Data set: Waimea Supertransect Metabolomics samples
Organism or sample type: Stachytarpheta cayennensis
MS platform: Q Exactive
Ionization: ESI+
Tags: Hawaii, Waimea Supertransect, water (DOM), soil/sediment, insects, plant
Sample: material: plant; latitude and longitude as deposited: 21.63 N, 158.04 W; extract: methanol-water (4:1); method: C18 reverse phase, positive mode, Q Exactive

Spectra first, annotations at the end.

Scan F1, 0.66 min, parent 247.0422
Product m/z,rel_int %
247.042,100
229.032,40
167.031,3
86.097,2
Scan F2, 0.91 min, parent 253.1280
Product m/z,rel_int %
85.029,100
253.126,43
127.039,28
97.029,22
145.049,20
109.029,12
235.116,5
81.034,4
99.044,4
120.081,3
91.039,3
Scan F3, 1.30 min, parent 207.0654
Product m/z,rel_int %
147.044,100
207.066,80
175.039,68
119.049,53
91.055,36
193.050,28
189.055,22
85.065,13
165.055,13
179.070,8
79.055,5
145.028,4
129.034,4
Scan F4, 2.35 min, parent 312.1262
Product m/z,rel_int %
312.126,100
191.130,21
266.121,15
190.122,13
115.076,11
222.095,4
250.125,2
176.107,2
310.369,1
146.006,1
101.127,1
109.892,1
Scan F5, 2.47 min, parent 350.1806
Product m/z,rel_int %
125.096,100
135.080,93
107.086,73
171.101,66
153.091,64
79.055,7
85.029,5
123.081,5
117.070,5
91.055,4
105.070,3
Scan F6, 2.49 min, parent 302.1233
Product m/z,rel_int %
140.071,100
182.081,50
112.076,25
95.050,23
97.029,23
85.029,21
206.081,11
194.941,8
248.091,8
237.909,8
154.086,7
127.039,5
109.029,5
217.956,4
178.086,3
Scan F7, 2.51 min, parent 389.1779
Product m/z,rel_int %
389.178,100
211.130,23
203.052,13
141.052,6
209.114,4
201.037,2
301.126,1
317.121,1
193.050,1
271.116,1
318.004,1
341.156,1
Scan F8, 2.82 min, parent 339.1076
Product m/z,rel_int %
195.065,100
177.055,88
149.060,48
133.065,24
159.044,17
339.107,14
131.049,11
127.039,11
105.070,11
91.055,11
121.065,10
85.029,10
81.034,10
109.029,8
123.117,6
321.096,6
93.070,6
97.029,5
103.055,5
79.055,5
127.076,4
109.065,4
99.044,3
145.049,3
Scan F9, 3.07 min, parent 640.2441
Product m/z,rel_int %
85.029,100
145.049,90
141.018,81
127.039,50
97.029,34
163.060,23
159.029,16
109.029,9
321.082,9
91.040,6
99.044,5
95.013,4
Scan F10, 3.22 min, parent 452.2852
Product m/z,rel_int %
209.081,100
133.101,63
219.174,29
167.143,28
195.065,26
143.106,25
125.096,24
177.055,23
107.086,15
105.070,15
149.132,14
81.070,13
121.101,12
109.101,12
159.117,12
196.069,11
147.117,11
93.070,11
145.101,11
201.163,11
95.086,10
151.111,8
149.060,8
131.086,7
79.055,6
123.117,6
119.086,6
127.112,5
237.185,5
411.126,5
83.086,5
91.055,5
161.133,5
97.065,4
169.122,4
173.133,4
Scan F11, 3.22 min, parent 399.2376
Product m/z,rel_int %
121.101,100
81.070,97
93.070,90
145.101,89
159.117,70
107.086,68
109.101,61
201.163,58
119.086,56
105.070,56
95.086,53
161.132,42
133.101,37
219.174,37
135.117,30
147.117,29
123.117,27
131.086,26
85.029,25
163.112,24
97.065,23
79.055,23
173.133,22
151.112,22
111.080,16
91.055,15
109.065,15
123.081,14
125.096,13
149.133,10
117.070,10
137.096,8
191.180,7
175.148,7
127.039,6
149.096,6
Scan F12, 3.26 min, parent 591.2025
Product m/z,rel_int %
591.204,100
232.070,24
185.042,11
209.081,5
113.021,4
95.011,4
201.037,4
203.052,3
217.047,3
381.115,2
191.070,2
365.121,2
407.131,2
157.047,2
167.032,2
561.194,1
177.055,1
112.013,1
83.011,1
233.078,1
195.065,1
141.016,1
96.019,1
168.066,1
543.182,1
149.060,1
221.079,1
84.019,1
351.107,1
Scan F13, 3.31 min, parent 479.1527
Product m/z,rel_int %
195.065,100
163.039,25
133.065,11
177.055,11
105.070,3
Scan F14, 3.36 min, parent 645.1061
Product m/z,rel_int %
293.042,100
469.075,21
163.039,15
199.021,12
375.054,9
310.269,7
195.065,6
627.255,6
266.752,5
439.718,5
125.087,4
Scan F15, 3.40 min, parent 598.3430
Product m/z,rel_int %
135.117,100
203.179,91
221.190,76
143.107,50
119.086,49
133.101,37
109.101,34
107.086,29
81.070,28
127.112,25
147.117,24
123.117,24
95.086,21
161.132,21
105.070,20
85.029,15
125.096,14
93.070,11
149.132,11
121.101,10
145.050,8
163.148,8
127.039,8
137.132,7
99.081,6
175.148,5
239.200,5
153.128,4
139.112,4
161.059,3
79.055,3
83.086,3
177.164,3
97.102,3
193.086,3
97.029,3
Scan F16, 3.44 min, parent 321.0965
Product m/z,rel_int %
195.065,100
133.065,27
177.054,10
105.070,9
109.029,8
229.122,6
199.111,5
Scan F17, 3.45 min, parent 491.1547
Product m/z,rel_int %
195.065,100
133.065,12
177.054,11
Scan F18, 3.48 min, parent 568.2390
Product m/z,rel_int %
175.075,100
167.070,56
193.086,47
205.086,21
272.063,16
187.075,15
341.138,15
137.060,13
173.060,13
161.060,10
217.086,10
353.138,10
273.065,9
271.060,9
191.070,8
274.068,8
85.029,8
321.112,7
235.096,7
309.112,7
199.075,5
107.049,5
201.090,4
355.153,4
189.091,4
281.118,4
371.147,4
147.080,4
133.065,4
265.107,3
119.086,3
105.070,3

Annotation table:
F1 (247.0422): Likely formula C7H12O8 ([M+Na]+, ion C7H12NaO8+). Confidence 0.98.
Annotated peaks: 247.042 = precursor; 229.032 = C7H10NaO7+ loss of H2O; 167.031 = C6H8NaO4+ loss of CH4O4
Chance of each structure for C7H12O8 [M+Na]+: 2,3,4,5-tetrahydroxy-6-methoxy-6-oxohexanoic acid, COC(=O)C(O)C(O)C(O)C(O)C(=O)O (in silico), p=6%; 3,4,5,6-tetrahydroxy-3-methoxyoxane-2-carboxylic acid, COC1(O)C(C(=O)O)OC(O)C(O)C1O, p=5%; none of these, p=89%
F2 (253.1280): Likely formula C10H20O7 ([M+H]+, ion C10H21O7+). Confidence 0.94.
Annotated peaks: 253.126 = precursor; 127.039 = C6H7O3+; 109.029 = C6H5O2+; 99.044 = C5H7O2+; 97.029 = C5H5O2+; 85.029 = C4H5O2+; 81.034 = C5H5O+
F3 (207.0654): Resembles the [M+H-H2O]+ spectrum of Sinapyl alcohol (COc1cc(C=CCO)cc(OC)c1O, m/z 193.0859); the precursor differs by +O -H2. Ion formula C11H11O4+. The formula is firmer than the structure.
Annotated peaks: 207.066 = precursor; 193.050 = C10H9O4+ loss of CH2; 179.070 = C10H11O3+ loss of CO; 175.039 = C10H7O3+ loss of CH4O; 165.055 = C9H9O3+ loss of C2H2O; 147.044 = C9H7O2+ loss of C2H4O2; 145.028 = C9H5O2+ loss of C2H6O2; 129.034 = C9H5O+ loss of C2H6O3; 119.049 = C8H7O+ loss of C3H4O3; 91.055 = C7H7+; 79.055 = C6H7+
F4 (312.1262): Ion C15H22NO4S+; neutral C15H21NO4S, RDBE 6; structure open.
Annotated peaks: 312.126 = precursor; 266.121 = C14H20NO2S+ loss of CH2O2; 250.125 = C14H20NOS+ loss of CH2O3; 222.095 = C12H16NOS+ loss of C3H6O3; 191.130 = C12H17NO+•; 190.122 = C12H16NO+; 176.107 = C11H14NO+; 115.076 = C6H11O2+
F5 (350.1806): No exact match. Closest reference: Deoxyloganic acid (Not validated), CC1CCC2C(C(=O)O)=COC(OC3OC(CO)C(O)C(O)C3O)C12 ([M+NH4]+ 378.1759), shifted by -27.9949 (-CO). Ion C15H28NO8+, neutral C15H24O8. The link is tentative.
Annotated peaks: 171.101 = C9H15O3+; 153.091 = C9H13O2+; 135.080 = C9H11O+; 125.096 = C8H13O+; 123.081 = C8H11O+; 117.070 = C9H9+; 107.086 = C8H11+; 105.070 = C8H9+; 91.055 = C7H7+; 79.055 = C6H7+
F6 (302.1233): Likely formula C13H19NO7 ([M+H]+, ion C13H20NO7+).
Annotated peaks: 248.091 = C13H14NO4+ loss of 3 H2O; 206.081 = C11H12NO3+ loss of C2H8O4; 182.081 = C9H12NO3+; 154.086 = C8H12NO2+; 140.071 = C7H10NO2+; 127.039 = C6H7O3+; 112.076 = C6H10NO+; 109.029 = C6H5O2+; 97.029 = C5H5O2+; 95.050 = C6H7O+; 85.029 = C4H5O2+
Chance of each structure for C13H19NO7 [M+H]+: CCC1=C(C)C(=O)N(C2OC(CO)C(O)C(O)C2O)C1=O, p=18%; none of these, p=82%
F7 (389.1779): Likely formula C16H30O9 ([M+Na]+, ion C16H30NaO9+).
Annotated peaks: 389.178 = precursor; 317.121 = C12H22NaO8+ loss of C4H8O; 301.126 = C12H22NaO7+ loss of C4H8O2; 271.116 = C11H20NaO6+; 211.130 = C10H20NaO3+; 209.114 = C10H18NaO3+; 203.052 = C6H12NaO6+; 201.037 = C6H10NaO6+; 193.050 = C10H9O4+; 141.052 = C5H10NaO3+
F8 (339.1076): Composition C16H19O8+; not identified further. Confidence 1.00.
Annotated peaks: 339.107 = precursor; 195.065 = C10H11O4+; 177.055 = C10H9O3+; 159.044 = C10H7O2+; 149.060 = C9H9O2+; 133.065 = C9H9O+; 131.049 = C9H7O+; 127.076 = C7H11O2+; 127.039 = C6H7O3+; 123.117 = C9H15+; 121.065 = C8H9O+; 109.029 = C6H5O2+; 105.070 = C8H9+; 103.055 = C8H7+; 97.029 = C5H5O2+; 93.070 = C7H9+; 91.055 = C7H7+; 85.029 = C4H5O2+; 81.034 = C5H5O+; 79.055 = C6H7+
F9 (640.2441): Likely formula C26H38O17 ([M+NH4]+, ion C26H42NO17+). Likely class: Organooxygen compounds. Confidence 0.99.
Annotated peaks: 321.082 = C12H17O10+; 163.060 = C6H11O5+; 159.029 = C6H7O5+; 145.049 = C6H9O4+; 141.018 = C6H5O4+; 127.039 = C6H7O3+; 109.029 = C6H5O2+; 99.044 = C5H7O2+; 97.029 = C5H5O2+; 91.040 = C3H7O3+; 85.029 = C4H5O2+
F10 (452.2852): Likely formula C21H38O9 ([M+NH4]+, ion C21H42NO9+). Confidence 0.95.
Annotated peaks: 237.185 = C15H25O2+; 219.174 = C15H23O+; 209.081 = C11H13O4+; 201.163 = C15H21+; 195.065 = C10H11O4+; 177.055 = C10H9O3+; 169.122 = C10H17O2+; 167.143 = C11H19O+; 161.133 = C12H17+; 159.117 = C12H15+; 151.111 = C10H15O+; 149.132 = C11H17+; 149.060 = C9H9O2+; 147.117 = C11H15+; 145.101 = C11H13+; 143.106 = C8H15O2+; 133.101 = C10H13+; 131.086 = C10H11+; 127.112 = C8H15O+; 125.096 = C8H13O+; 123.117 = C9H15+; 121.101 = C9H13+; 119.086 = C9H11+; 109.101 = C8H13+; 107.086 = C8H11+; 105.070 = C8H9+; 97.065 = C6H9O+; 95.086 = C7H11+; 93.070 = C7H9+; 91.055 = C7H7+; 83.086 = C6H11+; 81.070 = C6H9+; 79.055 = C6H7+
F11 (399.2376): Likely formula C21H34O7 ([M+H]+, ion C21H35O7+).
Annotated peaks: 219.174 = C15H23O+; 201.163 = C15H21+; 191.180 = C14H23+; 175.148 = C13H19+; 173.133 = C13H17+; 163.112 = C11H15O+; 161.132 = C12H17+; 159.117 = C12H15+; 151.112 = C10H15O+; 149.133 = C11H17+; 149.096 = C10H13O+; 147.117 = C11H15+; 145.101 = C11H13+; 137.096 = C9H13O+; 135.117 = C10H15+; 133.101 = C10H13+; 131.086 = C10H11+; 127.039 = C6H7O3+; 125.096 = C8H13O+; 123.117 = C9H15+; 123.081 = C8H11O+; 121.101 = C9H13+; 119.086 = C9H11+; 117.070 = C9H9+; 111.080 = C7H11O+; 109.101 = C8H13+; 109.065 = C7H9O+; 107.086 = C8H11+; 105.070 = C8H9+; 97.065 = C6H9O+; 95.086 = C7H11+; 93.070 = C7H9+; 91.055 = C7H7+; 85.029 = C4H5O2+; 81.070 = C6H9+; 79.055 = C6H7+
F12 (591.2025): Likely formula C27H36O13 ([M+Na]+, ion C27H36NaO13+). Confidence 0.94.
Annotated peaks: 591.204 = precursor; 561.194 = C26H34NaO12+ loss of CH2O; 407.131 = C18H24NaO9+; 365.121 = C16H22NaO8+; 233.078 = C11H14NaO4+; 232.070 = C11H13NaO4+•; 217.047 = C10H10NaO4+; 209.081 = C11H13O4+; 203.052 = C6H12NaO6+; 201.037 = C6H10NaO6+; 195.065 = C10H11O4+; 191.070 = C11H11O3+; 185.042 = C6H10NaO5+; 177.055 = C10H9O3+; 167.032 = C6H8NaO4+; 157.047 = C5H10NaO4+; 141.016 = C4H6NaO4+; 113.021 = C3H6NaO3+; 95.011 = C3H4NaO2+; 83.011 = C2H4NaO2+
Chance of each structure for C27H36O13 [M+Na]+: Citrusin B, COc1cc(C(O)C(CO)Oc2c(OC)cc(C=CCO)cc2OC)ccc1OC1OC(CO)C(O)C(O)C1O, p=6%; COc1cc(C(O)C(COC2OC(CO)C(O)C(O)C2O)Oc2c(OC)cc(C=CCO)cc2OC)ccc1O, p=5%; Guaiacylglycerol beta-sinapyl ether 7-O-glucoside, COc1cc(C(OC2OC(CO)C(O)C(O)C2O)C(CO)Oc2c(OC)cc(C=CCO)cc2OC)ccc1O, p=5%; none of these, p=84%
F13 (479.1527): Composition C23H27O11+; not identified further. Confidence 0.95.
Annotated peaks: 195.065 = C10H11O4+; 177.055 = C10H9O3+; 163.039 = C9H7O3+; 133.065 = C9H9O+
F14 (645.1061): Likely formula C27H26O17 ([M+Na]+, ion C27H26NaO17+). Confidence 0.95.
Annotated peaks: 469.075 = C21H18NaO11+; 375.054 = C12H16NaO12+; 293.042 = C15H10NaO5+; 199.021 = C6H8NaO6+; 195.065 = C10H11O4+; 163.039 = C9H7O3+
F15 (598.3430): Likely formula C27H48O13 ([M+NH4]+, ion C27H52NO13+).
Annotated peaks: 239.200 = C15H27O2+; 221.190 = C15H25O+; 203.179 = C15H23+; 175.148 = C13H19+; 163.148 = C12H19+; 161.132 = C12H17+; 153.128 = C10H17O+; 149.132 = C11H17+; 147.117 = C11H15+; 145.050 = C6H9O4+; 143.107 = C8H15O2+; 139.112 = C9H15O+; 137.132 = C10H17+; 135.117 = C10H15+; 133.101 = C10H13+; 127.112 = C8H15O+; 127.039 = C6H7O3+; 125.096 = C8H13O+; 123.117 = C9H15+; 121.101 = C9H13+; 119.086 = C9H11+; 109.101 = C8H13+; 107.086 = C8H11+; 105.070 = C8H9+; 99.081 = C6H11O+; 95.086 = C7H11+; 93.070 = C7H9+; 85.029 = C4H5O2+; 81.070 = C6H9+
F16 (321.0965): Composition C16H17O7+; not identified further. Confidence 0.99.
Annotated peaks: 199.111 = C14H15O+; 195.065 = C10H11O4+; 177.054 = C10H9O3+; 133.065 = C9H9O+; 109.029 = C6H5O2+; 105.070 = C8H9+
Chance of each structure for C16H20O9 [M+H-2H2O]+: Gentiopicroside, C=CC1C2=CCOC(=O)C2=COC1OC1OC(CO)C(O)C(O)C1O, p=30%; none of these, p=70%
F17 (491.1547): Ion formula probably C24H27O11+. Confidence 0.71.
Annotated peaks: 195.065 = C10H11O4+; 177.054 = C10H9O3+; 133.065 = C9H9O+
F18 (568.2390): Likely formula C27H34O12 ([M+NH4]+, ion C27H38NO12+).
Annotated peaks: 341.138 = C20H21O5+; 309.112 = C19H17O4+; 271.060 = C15H11O5+; 235.096 = C13H15O4+; 217.086 = C13H13O3+; 205.086 = C12H13O3+; 199.075 = C13H11O2+; 193.086 = C11H13O3+; 191.070 = C11H11O3+; 189.091 = C12H13O2+; 187.075 = C12H11O2+; 175.075 = C11H11O2+; 173.060 = C11H9O2+; 167.070 = C9H11O3+; 161.060 = C10H9O2+; 137.060 = C8H9O2+; 107.049 = C7H7O+; 85.029 = C4H5O2+
Chance of each structure for C27H34O12 [M+NH4]+: Eucommin A, COc1cc(C2OCC3C(c4cc(OC)c(OC5OC(CO)C(O)C(O)C5O)c(OC)c4)OCC23)ccc1O, p=10%; Isoeucommin A, COc1cc(C2OCC3C(c4cc(OC)c(O)c(OC)c4)OCC23)ccc1OC1OC(CO)C(O)C(O)C1O, p=9%; none of these, p=81%
